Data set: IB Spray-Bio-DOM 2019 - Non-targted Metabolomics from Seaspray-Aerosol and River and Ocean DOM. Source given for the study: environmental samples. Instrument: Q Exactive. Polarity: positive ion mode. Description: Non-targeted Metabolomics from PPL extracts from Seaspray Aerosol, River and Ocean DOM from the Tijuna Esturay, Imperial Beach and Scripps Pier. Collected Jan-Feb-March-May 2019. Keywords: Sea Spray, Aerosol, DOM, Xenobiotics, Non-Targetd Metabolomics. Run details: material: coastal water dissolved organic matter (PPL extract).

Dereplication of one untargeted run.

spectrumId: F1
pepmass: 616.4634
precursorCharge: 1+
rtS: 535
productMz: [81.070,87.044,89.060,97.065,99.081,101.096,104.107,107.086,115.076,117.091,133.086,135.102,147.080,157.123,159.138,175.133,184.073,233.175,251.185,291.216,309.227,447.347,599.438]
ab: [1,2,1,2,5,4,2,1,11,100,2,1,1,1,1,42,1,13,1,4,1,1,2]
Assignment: PPG (10), CC(O)COC(C)COC(C)COC(C)COC(C)COC(C)COC(C)COC(C)COC(C)COC(C)CO or a close isomer (C30H62O11, [M+NH4]+). Confidence 0.95.
Structure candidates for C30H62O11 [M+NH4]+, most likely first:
- 0.48 PPG (10), CC(O)COC(C)COC(C)COC(C)COC(C)COC(C)COC(C)COC(C)COC(C)COC(C)CO
- 0.10 CC(O)COC(C)COC(C)COC(C)COC(C)COCC(C)OCC(C)OCC(C)OCC(C)OCC(C)O
- 0.42 other
Fragment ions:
- 99.081 = C6H11O+
- 115.076 = C6H11O2+
- 117.091 = C6H13O2+
- 175.133 = C9H19O3+
- 233.175 = C12H25O4+
- 291.216 = C15H31O5+

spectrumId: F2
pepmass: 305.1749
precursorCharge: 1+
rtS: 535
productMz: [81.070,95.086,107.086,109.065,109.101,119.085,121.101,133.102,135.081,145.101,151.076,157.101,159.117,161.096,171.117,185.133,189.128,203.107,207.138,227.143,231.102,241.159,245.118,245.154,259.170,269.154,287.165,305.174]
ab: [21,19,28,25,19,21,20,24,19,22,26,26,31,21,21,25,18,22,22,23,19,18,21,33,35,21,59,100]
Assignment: Level 3: related to the [M+H]+ ion of parthenolide, C=C1C(=O)OC2C1CCC(C)=CCCC1(C)OC21, with +C3H4O (+56.0262 Da). (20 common, 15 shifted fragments) That gives C18H24O4 ([M+H]+). The scaffold is a hypothesis.
Fragment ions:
- 81.070 = C6H9+
- 95.086 = C7H11+
- 107.086 = C8H11+ loss of C10H14O4
- 109.065 = C7H9O+ loss of C11H16O3
- 109.101 = C8H13+ loss of C10H12O4
- 119.085 = C9H11+ loss of C9H14O4
- 121.101 = C9H13+ loss of C9H12O4
- 133.102 = C10H13+ loss of C8H12O4
- 135.081 = C9H11O+ loss of C9H14O3
- 145.101 = C11H13+ loss of C7H12O4
- 151.076 = C9H11O2+ loss of C9H14O2
- 157.101 = C12H13+ loss of C6H12O4
- 159.117 = C12H15+ loss of C6H10O4
- 161.096 = C11H13O+ loss of C7H12O3
- 171.117 = C13H15+ loss of C5H10O4
- 185.133 = C14H17+ loss of C4H8O4
- 189.128 = C13H17O+ loss of C5H8O3
- 203.107 = C13H15O2+ loss of C5H10O2
- 227.143 = C16H19O+ loss of C2H6O3
- 231.102 = C14H15O3+ loss of C4H10O
- 241.159 = C17H21O+ loss of CH2O2 + H2O
- 245.118 = C15H17O3+ loss of C3H8O
- 245.154 = C16H21O2+ loss of C2H4O2
- 259.170 = C17H23O2+ loss of CH2O2
- 269.154 = C18H21O2+ loss of 2 H2O
- 287.165 = C18H23O3+ loss of H2O
- 305.174 = C18H25O4+ precursor

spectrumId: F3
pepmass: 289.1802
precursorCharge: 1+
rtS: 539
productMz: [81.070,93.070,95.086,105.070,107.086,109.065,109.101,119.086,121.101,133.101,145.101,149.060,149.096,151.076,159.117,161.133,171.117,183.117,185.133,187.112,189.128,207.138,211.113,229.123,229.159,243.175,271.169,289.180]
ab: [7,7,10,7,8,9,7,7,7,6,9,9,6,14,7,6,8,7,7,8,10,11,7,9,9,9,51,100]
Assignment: The ion is C18H25O3+. Confidence 0.99.
Fragment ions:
- 81.070 = C6H9+
- 93.070 = C7H9+ loss of C11H16O3
- 95.086 = C7H11+ loss of C11H14O3
- 105.070 = C8H9+ loss of C10H16O3
- 107.086 = C8H11+ loss of C10H14O3
- 109.065 = C7H9O+ loss of C11H16O2
- 109.101 = C8H13+ loss of C10H12O3
- 119.086 = C9H11+ loss of C9H14O3
- 121.101 = C9H13+ loss of C9H12O3
- 133.101 = C10H13+ loss of C8H12O3
- 145.101 = C11H13+ loss of C7H12O3
- 149.060 = C9H9O2+ loss of C9H16O
- 149.096 = C10H13O+ loss of C8H12O2
- 151.076 = C9H11O2+ loss of C9H14O
- 159.117 = C12H15+ loss of C6H10O3
- 161.133 = C12H17+ loss of C6H8O3
- 171.117 = C13H15+ loss of C5H10O3
- 183.117 = C14H15+ loss of C4H10O3
- 185.133 = C14H17+ loss of C4H8O3
- 187.112 = C13H15O+ loss of C5H10O2
- 189.128 = C13H17O+ loss of C5H8O2
- 207.138 = C13H19O2+ loss of C5H6O
- 211.113 = C15H15O+ loss of C3H10O2
- 229.123 = C15H17O2+ loss of C3H8O
- 229.159 = C16H21O+ loss of C2H4O2
- 243.175 = C17H23O+ loss of CH2O2
- 271.169 = C18H23O2+ loss of H2O
- 289.180 = C18H25O3+ precursor

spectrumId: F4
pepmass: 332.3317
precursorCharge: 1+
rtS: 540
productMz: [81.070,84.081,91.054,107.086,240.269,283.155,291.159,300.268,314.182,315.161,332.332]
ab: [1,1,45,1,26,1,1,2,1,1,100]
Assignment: Benzyl-dimethyl-tetradecylammonium, CCCCCCCCCCCCCC[N+](C)(C)Cc1ccccc1 or a close isomer (C23H42N, [M]+). Class: Benzene and substituted derivatives. Confidence 0.99.
Structure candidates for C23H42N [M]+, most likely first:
- 0.99 Benzyl-dimethyl-tetradecylammonium, CCCCCCCCCCCCCC[N+](C)(C)Cc1ccccc1
- 0.01 other
Fragment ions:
- 91.054 = C7H7+
- 240.269 = C16H34N+ loss of C7H8
- 332.332 = C23H42N+ precursor

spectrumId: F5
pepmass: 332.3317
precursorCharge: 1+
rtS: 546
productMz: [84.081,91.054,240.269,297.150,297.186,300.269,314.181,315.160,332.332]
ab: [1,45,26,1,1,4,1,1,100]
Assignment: Benzyl-dimethyl-tetradecylammonium, CCCCCCCCCCCCCC[N+](C)(C)Cc1ccccc1 or a close isomer (C23H42N, [M]+). Confidence 1.00.
Structure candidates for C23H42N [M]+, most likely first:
- 1.00 Benzyl-dimethyl-tetradecylammonium, CCCCCCCCCCCCCC[N+](C)(C)Cc1ccccc1
- 0.00 other
Fragment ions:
- 91.054 = C7H7+
- 240.269 = C16H34N+ loss of C7H8
- 332.332 = C23H42N+ precursor

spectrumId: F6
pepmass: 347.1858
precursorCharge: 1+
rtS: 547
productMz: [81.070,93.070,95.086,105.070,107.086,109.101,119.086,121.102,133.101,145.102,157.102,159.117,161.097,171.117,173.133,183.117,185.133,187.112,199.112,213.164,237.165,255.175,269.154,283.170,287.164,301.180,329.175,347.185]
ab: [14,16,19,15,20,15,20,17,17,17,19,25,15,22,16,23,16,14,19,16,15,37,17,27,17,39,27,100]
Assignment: C20H27O5+; most likely C20H26O5 as [M+H]+. No structure assigned. Confidence 0.86.
Fragment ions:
- 81.070 = C6H9+
- 93.070 = C7H9+
- 95.086 = C7H11+
- 105.070 = C8H9+
- 107.086 = C8H11+
- 109.101 = C8H13+
- 119.086 = C9H11+
- 121.102 = C9H13+
- 133.101 = C10H13+
- 145.102 = C11H13+
- 157.102 = C12H13+ loss of C8H14O5
- 159.117 = C12H15+ loss of C8H12O5
- 161.097 = C11H13O+ loss of C9H14O4
- 171.117 = C13H15+ loss of C7H12O5
- 173.133 = C13H17+ loss of C7H10O5
- 183.117 = C14H15+ loss of C6H12O5
- 185.133 = C14H17+ loss of C6H10O5
- 187.112 = C13H15O+ loss of C7H12O4
- 199.112 = C14H15O+ loss of C6H12O4
- 213.164 = C16H21+ loss of C4H6O5
- 237.165 = C18H21+ loss of C2H6O5
- 255.175 = C18H23O+ loss of C2H4O4
- 269.154 = C18H21O2+ loss of C2H6O3
- 283.170 = C19H23O2+ loss of CH2O2 + H2O
- 287.164 = C18H23O3+ loss of C2H4O2
- 301.180 = C19H25O3+ loss of CH2O2
- 329.175 = C20H25O4+ loss of H2O
- 347.185 = C20H27O5+ precursor

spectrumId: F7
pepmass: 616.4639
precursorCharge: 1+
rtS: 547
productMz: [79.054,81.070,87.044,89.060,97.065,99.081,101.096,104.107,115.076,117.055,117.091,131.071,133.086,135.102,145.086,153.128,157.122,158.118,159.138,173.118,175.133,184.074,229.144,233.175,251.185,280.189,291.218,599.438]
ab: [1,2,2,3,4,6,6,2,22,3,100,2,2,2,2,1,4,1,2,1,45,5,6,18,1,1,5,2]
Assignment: PPG (10), CC(O)COC(C)COC(C)COC(C)COC(C)COC(C)COC(C)COC(C)COC(C)COC(C)CO or a close isomer (C30H62O11, [M+NH4]+). Confidence 0.94.
Structure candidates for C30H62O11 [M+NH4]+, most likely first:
- 0.48 PPG (10), CC(O)COC(C)COC(C)COC(C)COC(C)COC(C)COC(C)COC(C)COC(C)COC(C)CO
- 0.10 CC(O)COC(C)COC(C)COC(C)COC(C)COCC(C)OCC(C)OCC(C)OCC(C)OCC(C)O
- 0.42 other
Fragment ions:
- 99.081 = C6H11O+
- 101.096 = C6H13O+
- 115.076 = C6H11O2+
- 117.091 = C6H13O2+
- 175.133 = C9H19O3+
- 229.144 = C12H21O4+
- 233.175 = C12H25O4+
- 291.218 = C15H31O5+

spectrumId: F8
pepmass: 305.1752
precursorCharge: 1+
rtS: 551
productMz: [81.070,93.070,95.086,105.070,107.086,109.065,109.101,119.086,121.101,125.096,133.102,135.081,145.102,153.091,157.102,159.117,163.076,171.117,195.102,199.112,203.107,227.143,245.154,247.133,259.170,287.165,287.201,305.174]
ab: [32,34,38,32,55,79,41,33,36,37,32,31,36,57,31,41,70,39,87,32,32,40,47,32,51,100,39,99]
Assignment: The ion is C18H25O4+. Confidence 1.00.
Fragment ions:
- 81.070 = C6H9+
- 93.070 = C7H9+
- 95.086 = C7H11+
- 105.070 = C8H9+
- 107.086 = C8H11+ loss of C10H14O4
- 109.065 = C7H9O+ loss of C11H16O3
- 109.101 = C8H13+ loss of C10H12O4
- 119.086 = C9H11+ loss of C9H14O4
- 121.101 = C9H13+ loss of C9H12O4
- 125.096 = C8H13O+ loss of C10H12O3
- 133.102 = C10H13+ loss of C8H12O4
- 135.081 = C9H11O+ loss of C9H14O3
- 145.102 = C11H13+ loss of C7H12O4
- 153.091 = C9H13O2+ loss of C9H12O2
- 157.102 = C12H13+ loss of C6H12O4
- 159.117 = C12H15+ loss of C6H10O4
- 163.076 = C10H11O2+ loss of C8H14O2
- 171.117 = C13H15+ loss of C5H10O4
- 195.102 = C11H15O3+ loss of C7H10O
- 199.112 = C14H15O+ loss of C4H10O3
- 203.107 = C13H15O2+ loss of C5H10O2
- 227.143 = C16H19O+ loss of C2H6O3
- 245.154 = C16H21O2+ loss of C2H4O2
- 247.133 = C15H19O3+ loss of C3H6O
- 259.170 = C17H23O2+ loss of CH2O2
- 287.165 = C18H23O3+ loss of H2O
- 305.174 = C18H25O4+ precursor

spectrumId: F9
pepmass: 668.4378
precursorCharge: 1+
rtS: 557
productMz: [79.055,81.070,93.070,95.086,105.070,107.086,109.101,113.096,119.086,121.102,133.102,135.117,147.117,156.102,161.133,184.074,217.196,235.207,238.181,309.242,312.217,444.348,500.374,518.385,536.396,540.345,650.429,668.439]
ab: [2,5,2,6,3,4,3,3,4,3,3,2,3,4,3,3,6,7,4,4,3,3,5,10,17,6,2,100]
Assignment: Tentative composition C36H62NO10+. Confidence 0.88.
Fragment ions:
- 79.055 = C6H7+
- 81.070 = C6H9+
- 93.070 = C7H9+
- 95.086 = C7H11+
- 105.070 = C8H9+
- 107.086 = C8H11+
- 109.101 = C8H13+
- 113.096 = C7H13O+
- 119.086 = C9H11+
- 121.102 = C9H13+
- 133.102 = C10H13+
- 135.117 = C10H15+
- 147.117 = C11H15+
- 156.102 = C8H14NO2+
- 161.133 = C12H17+
- 184.074 = C9H12O4+•
- 217.196 = C16H25+
- 235.207 = C16H27O+
- 238.181 = C14H24NO2+
- 312.217 = C17H30NO4+
- 444.348 = C28H46NO3+
- 500.374 = C31H50NO4+ loss of C5H12O6
- 518.385 = C31H52NO5+ loss of C5H10O5
- 536.396 = C31H54NO6+ loss of C5H8O4
- 540.345 = C33H48O6+•
- 650.429 = C36H60NO9+ loss of H2O
- 668.439 = C36H62NO10+ precursor

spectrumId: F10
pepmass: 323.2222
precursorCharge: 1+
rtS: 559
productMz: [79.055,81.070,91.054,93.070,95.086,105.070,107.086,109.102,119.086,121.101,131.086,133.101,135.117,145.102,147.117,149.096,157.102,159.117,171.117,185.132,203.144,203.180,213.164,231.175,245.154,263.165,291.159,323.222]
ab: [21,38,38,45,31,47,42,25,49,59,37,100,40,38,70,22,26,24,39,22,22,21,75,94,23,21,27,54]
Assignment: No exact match. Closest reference: Normethandrone, CC1(O)CCC2C3CCC4=CC(=O)CCC4C3CCC21C ([M+H]+ 289.2162), shifted by +34.0055 (+H2O2). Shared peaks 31, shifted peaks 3. Likely C19H30O4, observed as [M+H]+. The scaffold is a hypothesis.
Fragment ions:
- 79.055 = C6H7+
- 81.070 = C6H9+
- 91.054 = C7H7+
- 93.070 = C7H9+
- 95.086 = C7H11+
- 105.070 = C8H9+
- 107.086 = C8H11+
- 109.102 = C8H13+
- 119.086 = C9H11+
- 121.101 = C9H13+
- 131.086 = C10H11+ loss of C9H20O4
- 133.101 = C10H13+ loss of C9H18O4
- 135.117 = C10H15+ loss of C9H16O4
- 145.102 = C11H13+ loss of C8H18O4
- 147.117 = C11H15+ loss of C8H16O4
- 149.096 = C10H13O+ loss of C9H18O3
- 157.102 = C12H13+ loss of C7H18O4
- 159.117 = C12H15+ loss of C7H16O4
- 171.117 = C13H15+ loss of C6H16O4
- 213.164 = C16H21+ loss of C3H10O4
- 231.175 = C16H23O+ loss of C3H8O3
- 245.154 = C16H21O2+ loss of C3H10O2
- 323.222 = C19H31O4+ precursor

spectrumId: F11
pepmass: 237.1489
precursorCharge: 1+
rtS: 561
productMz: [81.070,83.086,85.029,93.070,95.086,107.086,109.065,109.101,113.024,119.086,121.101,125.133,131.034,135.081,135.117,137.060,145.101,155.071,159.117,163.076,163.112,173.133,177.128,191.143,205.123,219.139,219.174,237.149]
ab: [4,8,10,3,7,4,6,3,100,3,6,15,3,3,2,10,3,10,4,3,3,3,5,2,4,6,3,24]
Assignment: The ion is C14H21O3+. Confidence 1.00.
Fragment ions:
- 83.086 = C6H11+ loss of C8H10O3
- 85.029 = C4H5O2+ loss of C10H16O
- 95.086 = C7H11+ loss of C7H10O3
- 107.086 = C8H11+ loss of C6H10O3
- 109.065 = C7H9O+ loss of C7H12O2
- 113.024 = C5H5O3+ loss of C9H16
- 121.101 = C9H13+ loss of C5H8O3
- 125.133 = C9H17+ loss of C5H4O3
- 137.060 = C8H9O2+ loss of C6H12O
- 155.071 = C8H11O3+ loss of C6H10
- 177.128 = C12H17O+ loss of C2H4O2
- 219.139 = C14H19O2+ loss of H2O
- 237.149 = C14H21O3+ precursor

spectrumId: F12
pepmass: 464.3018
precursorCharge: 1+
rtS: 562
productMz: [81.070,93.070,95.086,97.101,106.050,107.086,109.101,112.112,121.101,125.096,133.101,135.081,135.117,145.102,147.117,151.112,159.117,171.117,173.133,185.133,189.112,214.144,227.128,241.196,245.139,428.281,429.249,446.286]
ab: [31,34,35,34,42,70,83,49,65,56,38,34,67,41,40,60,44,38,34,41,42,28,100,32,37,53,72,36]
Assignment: The ion is C26H42NO6+. Confidence 0.97.
Fragment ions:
- 81.070 = C6H9+
- 93.070 = C7H9+
- 95.086 = C7H11+
- 97.101 = C7H13+
- 106.050 = C3H8NO3+
- 107.086 = C8H11+
- 109.101 = C8H13+
- 112.112 = C7H14N+
- 121.101 = C9H13+
- 125.096 = C8H13O+
- 133.101 = C10H13+
- 135.081 = C9H11O+
- 135.117 = C10H15+
- 145.102 = C11H13+
- 147.117 = C11H15+
- 151.112 = C10H15O+
- 159.117 = C12H15+
- 171.117 = C13H15+
- 173.133 = C13H17+
- 185.133 = C14H17+
- 189.112 = C9H17O4+
- 214.144 = C11H20NO3+
- 227.128 = C12H19O4+
- 241.196 = C18H25+
- 245.139 = C12H21O5+
- 428.281 = C26H38NO4+ loss of 2 H2O

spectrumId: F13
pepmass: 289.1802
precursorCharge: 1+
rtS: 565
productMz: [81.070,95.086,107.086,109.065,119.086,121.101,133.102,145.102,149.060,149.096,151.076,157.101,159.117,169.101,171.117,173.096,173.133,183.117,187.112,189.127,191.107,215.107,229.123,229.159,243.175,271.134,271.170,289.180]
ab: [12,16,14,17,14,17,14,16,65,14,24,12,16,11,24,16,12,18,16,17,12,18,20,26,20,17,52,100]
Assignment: The ion is C18H25O3+. Confidence 1.00.
Fragment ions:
- 81.070 = C6H9+
- 95.086 = C7H11+ loss of C11H14O3
- 107.086 = C8H11+ loss of C10H14O3
- 109.065 = C7H9O+ loss of C11H16O2
- 119.086 = C9H11+ loss of C9H14O3
- 121.101 = C9H13+ loss of C9H12O3
- 133.102 = C10H13+ loss of C8H12O3
- 145.102 = C11H13+ loss of C7H12O3
- 149.060 = C9H9O2+ loss of C9H16O
- 149.096 = C10H13O+ loss of C8H12O2
- 151.076 = C9H11O2+ loss of C9H14O
- 157.101 = C12H13+ loss of C6H12O3
- 159.117 = C12H15+ loss of C6H10O3
- 169.101 = C13H13+ loss of C5H12O3
- 171.117 = C13H15+ loss of C5H10O3
- 173.096 = C12H13O+ loss of C6H12O2
- 173.133 = C13H17+ loss of C5H8O3
- 183.117 = C14H15+ loss of C4H10O3
- 187.112 = C13H15O+ loss of C5H10O2
- 189.127 = C13H17O+ loss of C5H8O2
- 191.107 = C12H15O2+ loss of C6H10O
- 215.107 = C14H15O2+ loss of C4H10O
- 229.123 = C15H17O2+ loss of C3H8O
- 229.159 = C16H21O+ loss of C2H4O2
- 243.175 = C17H23O+ loss of CH2O2
- 271.170 = C18H23O2+ loss of H2O
- 289.180 = C18H25O3+ precursor

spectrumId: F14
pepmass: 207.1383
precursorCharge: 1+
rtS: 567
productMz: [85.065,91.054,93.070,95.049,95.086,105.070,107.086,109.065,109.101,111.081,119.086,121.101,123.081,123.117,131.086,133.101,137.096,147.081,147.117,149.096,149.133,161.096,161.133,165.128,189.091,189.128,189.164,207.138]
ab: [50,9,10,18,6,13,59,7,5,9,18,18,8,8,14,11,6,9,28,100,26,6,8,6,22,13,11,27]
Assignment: The ion is C13H19O2+. Confidence 1.00.
Fragment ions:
- 85.065 = C5H9O+ loss of C8H10O
- 91.054 = C7H7+ loss of C6H12O2
- 93.070 = C7H9+ loss of C6H10O2
- 95.049 = C6H7O+ loss of C7H12O
- 95.086 = C7H11+ loss of C6H8O2
- 105.070 = C8H9+ loss of C5H10O2
- 107.086 = C8H11+ loss of C5H8O2
- 109.065 = C7H9O+ loss of C6H10O
- 109.101 = C8H13+ loss of C5H6O2
- 111.081 = C7H11O+ loss of C6H8O
- 119.086 = C9H11+ loss of C4H8O2
- 121.101 = C9H13+ loss of C4H6O2
- 123.081 = C8H11O+ loss of C5H8O
- 123.117 = C9H15+ loss of C4H4O2
- 131.086 = C10H11+ loss of C3H8O2
- 133.101 = C10H13+ loss of C3H6O2
- 137.096 = C9H13O+ loss of C4H6O
- 147.081 = C10H11O+ loss of C3H8O
- 147.117 = C11H15+ loss of C2H4O2
- 149.096 = C10H13O+ loss of C3H6O
- 149.133 = C11H17+ loss of C2H2O2
- 161.096 = C11H13O+ loss of C2H6O
- 161.133 = C12H17+ loss of CH2O2
- 165.128 = C11H17O+ loss of C2H2O
- 189.128 = C13H17O+ loss of H2O
- 207.138 = C13H19O2+ precursor

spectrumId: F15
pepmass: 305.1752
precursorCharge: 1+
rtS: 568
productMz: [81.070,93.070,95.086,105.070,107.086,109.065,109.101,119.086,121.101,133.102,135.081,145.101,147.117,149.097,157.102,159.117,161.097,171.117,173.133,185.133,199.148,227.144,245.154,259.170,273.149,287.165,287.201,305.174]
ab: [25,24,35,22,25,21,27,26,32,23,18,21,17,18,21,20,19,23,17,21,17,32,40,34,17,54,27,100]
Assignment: Level 3: related to the [M+H]+ ion of parthenolide, C=C1C(=O)OC2C1CCC(C)=CCCC1(C)OC21, with +C3H4O (+56.0262 Da). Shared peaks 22, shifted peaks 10. Formula C18H24O4, [M+H]+. The link is tentative.
Fragment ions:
- 81.070 = C6H9+
- 93.070 = C7H9+
- 95.086 = C7H11+
- 105.070 = C8H9+
- 107.086 = C8H11+ loss of C10H14O4
- 109.065 = C7H9O+ loss of C11H16O3
- 109.101 = C8H13+ loss of C10H12O4
- 119.086 = C9H11+ loss of C9H14O4
- 121.101 = C9H13+ loss of C9H12O4
- 133.102 = C10H13+ loss of C8H12O4
- 135.081 = C9H11O+ loss of C9H14O3
- 145.101 = C11H13+ loss of C7H12O4
- 147.117 = C11H15+ loss of C7H10O4
- 149.097 = C10H13O+ loss of C8H12O3
- 157.102 = C12H13+ loss of C6H12O4
- 159.117 = C12H15+ loss of C6H10O4
- 161.097 = C11H13O+ loss of C7H12O3
- 171.117 = C13H15+ loss of C5H10O4
- 185.133 = C14H17+ loss of C4H8O4
- 227.144 = C16H19O+ loss of C2H6O3
- 245.154 = C16H21O2+ loss of C2H4O2
- 259.170 = C17H23O2+ loss of CH2O2
- 287.165 = C18H23O3+ loss of H2O
- 305.174 = C18H25O4+ precursor

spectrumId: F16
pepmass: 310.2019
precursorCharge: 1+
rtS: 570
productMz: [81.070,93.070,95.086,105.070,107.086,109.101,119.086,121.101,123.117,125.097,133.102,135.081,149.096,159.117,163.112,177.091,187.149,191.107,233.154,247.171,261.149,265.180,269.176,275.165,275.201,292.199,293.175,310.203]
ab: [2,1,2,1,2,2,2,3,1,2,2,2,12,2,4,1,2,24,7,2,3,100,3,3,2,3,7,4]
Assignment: The ion is C17H28NO4+. Confidence 0.99.
Fragment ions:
- 149.096 = C10H13O+ loss of C7H15NO3
- 191.107 = C12H15O2+ loss of C5H13NO2
- 233.154 = C15H21O2+ loss of C2H7NO2
- 265.180 = C16H25O3+ loss of CH3NO
- 293.175 = C17H25O4+ loss of NH3
- 310.203 = C17H28NO4+ precursor

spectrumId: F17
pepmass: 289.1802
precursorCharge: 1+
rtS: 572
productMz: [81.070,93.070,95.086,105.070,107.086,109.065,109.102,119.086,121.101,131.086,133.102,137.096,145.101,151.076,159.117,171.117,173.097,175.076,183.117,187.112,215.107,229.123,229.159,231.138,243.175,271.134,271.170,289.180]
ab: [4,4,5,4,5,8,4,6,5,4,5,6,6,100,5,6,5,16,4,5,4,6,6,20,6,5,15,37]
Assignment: The ion is C18H25O3+. Confidence 1.00.
Fragment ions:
- 81.070 = C6H9+
- 95.086 = C7H11+ loss of C11H14O3
- 107.086 = C8H11+ loss of C10H14O3
- 109.065 = C7H9O+ loss of C11H16O2
- 109.102 = C8H13+ loss of C10H12O3
- 119.086 = C9H11+ loss of C9H14O3
- 121.101 = C9H13+ loss of C9H12O3
- 133.102 = C10H13+ loss of C8H12O3
- 137.096 = C9H13O+ loss of C9H12O2
- 145.101 = C11H13+ loss of C7H12O3
- 151.076 = C9H11O2+ loss of C9H14O
- 159.117 = C12H15+ loss of C6H10O3
- 171.117 = C13H15+ loss of C5H10O3
- 173.097 = C12H13O+ loss of C6H12O2
- 175.076 = C11H11O2+ loss of C7H14O
- 187.112 = C13H15O+ loss of C5H10O2
- 215.107 = C14H15O2+ loss of C4H10O
- 229.123 = C15H17O2+ loss of C3H8O
- 229.159 = C16H21O+ loss of C2H4O2
- 231.138 = C15H19O2+ loss of C3H6O
- 243.175 = C17H23O+ loss of CH2O2
- 271.170 = C18H23O2+ loss of H2O
- 289.180 = C18H25O3+ precursor

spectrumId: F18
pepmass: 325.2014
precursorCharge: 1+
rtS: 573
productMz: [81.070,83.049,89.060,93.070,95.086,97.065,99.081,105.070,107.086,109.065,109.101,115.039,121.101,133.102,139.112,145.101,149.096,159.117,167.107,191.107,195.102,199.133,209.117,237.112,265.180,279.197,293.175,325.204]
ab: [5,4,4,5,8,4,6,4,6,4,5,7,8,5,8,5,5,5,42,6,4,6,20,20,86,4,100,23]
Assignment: The ion is C18H29O5+. Confidence 1.00.
Fragment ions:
- 81.070 = C6H9+
- 93.070 = C7H9+
- 95.086 = C7H11+
- 99.081 = C6H11O+
- 107.086 = C8H11+
- 109.101 = C8H13+
- 115.039 = C5H7O3+
- 121.101 = C9H13+
- 133.102 = C10H13+ loss of C8H16O5
- 139.112 = C9H15O+ loss of C9H14O4
- 145.101 = C11H13+ loss of C7H16O5
- 149.096 = C10H13O+ loss of C8H16O4
- 159.117 = C12H15+ loss of C6H14O5
- 167.107 = C10H15O2+ loss of C8H14O3
- 191.107 = C12H15O2+ loss of C6H14O3
- 195.102 = C11H15O3+ loss of C7H14O2
- 199.133 = C11H19O3+ loss of C7H10O2
- 209.117 = C12H17O3+ loss of C6H12O2
- 237.112 = C13H17O4+ loss of C5H12O
- 265.180 = C16H25O3+ loss of C2H4O2
- 293.175 = C17H25O4+ loss of CH4O
- 325.204 = C18H29O5+ precursor

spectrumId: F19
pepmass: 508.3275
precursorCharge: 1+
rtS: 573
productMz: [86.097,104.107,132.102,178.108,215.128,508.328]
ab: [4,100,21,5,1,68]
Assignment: The ion is C28H46NO7+. Confidence 0.93.
Fragment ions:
- 86.097 = C5H12N+
- 104.107 = C5H14NO+
- 132.102 = C6H14NO2+
- 178.108 = C7H16NO4+
- 508.328 = C28H46NO7+ precursor

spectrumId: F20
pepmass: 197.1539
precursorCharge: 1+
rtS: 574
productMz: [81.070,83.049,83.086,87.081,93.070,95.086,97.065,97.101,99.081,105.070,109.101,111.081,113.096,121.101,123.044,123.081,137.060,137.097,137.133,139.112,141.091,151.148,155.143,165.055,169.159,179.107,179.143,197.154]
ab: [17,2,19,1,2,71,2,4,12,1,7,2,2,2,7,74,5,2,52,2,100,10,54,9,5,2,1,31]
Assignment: The ion is C12H21O2+. Confidence 1.00.
Fragment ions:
- 81.070 = C6H9+ loss of C6H12O2
- 83.086 = C6H11+ loss of C6H10O2
- 95.086 = C7H11+ loss of C5H10O2
- 99.081 = C6H11O+ loss of C6H10O
- 109.101 = C8H13+ loss of C4H8O2
- 123.081 = C8H11O+ loss of C4H10O
- 137.133 = C10H17+ loss of C2H4O2
- 141.091 = C8H13O2+ loss of C4H8
- 151.148 = C11H19+ loss of CH2O2
- 155.143 = C10H19O+ loss of C2H2O
- 169.159 = C11H21O+ loss of CO
- 197.154 = C12H21O2+ precursor

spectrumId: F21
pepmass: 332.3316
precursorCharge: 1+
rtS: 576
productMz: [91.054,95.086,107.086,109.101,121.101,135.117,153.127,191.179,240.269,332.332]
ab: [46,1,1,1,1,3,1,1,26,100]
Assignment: The ion is C23H42N+. Class: Benzene and substituted derivatives. Confidence 1.00.
Fragment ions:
- 91.054 = C7H7+
- 135.117 = C10H15+ loss of C13H27N
- 240.269 = C16H34N+ loss of C7H8
- 332.332 = C23H42N+ precursor

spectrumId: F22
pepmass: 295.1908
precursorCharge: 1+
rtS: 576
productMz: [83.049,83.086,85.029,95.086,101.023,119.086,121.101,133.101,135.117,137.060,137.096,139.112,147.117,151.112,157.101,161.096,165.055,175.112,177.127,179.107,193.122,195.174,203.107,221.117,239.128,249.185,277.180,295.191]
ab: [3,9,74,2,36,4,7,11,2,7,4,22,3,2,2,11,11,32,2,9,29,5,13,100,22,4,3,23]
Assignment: C17H27O4+; most likely C17H26O4 as [M+H]+. No structure assigned. Confidence 0.87.
Fragment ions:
- 83.086 = C6H11+
- 85.029 = C4H5O2+
- 101.023 = C4H5O3+ loss of C13H22O
- 121.101 = C9H13+ loss of C8H14O4
- 133.101 = C10H13+ loss of C7H14O4
- 137.060 = C8H9O2+ loss of C9H18O2
- 139.112 = C9H15O+ loss of C8H12O3
- 161.096 = C11H13O+ loss of C6H14O3
- 165.055 = C9H9O3+ loss of C8H18O
- 175.112 = C12H15O+ loss of C5H12O3
- 179.107 = C11H15O2+ loss of C6H12O2
- 193.122 = C12H17O2+ loss of C5H10O2
- 195.174 = C13H23O+ loss of C4H4O3
- 221.117 = C13H17O3+ loss of C4H10O
- 239.128 = C13H19O4+ loss of C4H8
- 249.185 = C16H25O2+ loss of CH2O2
- 295.191 = C17H27O4+ precursor
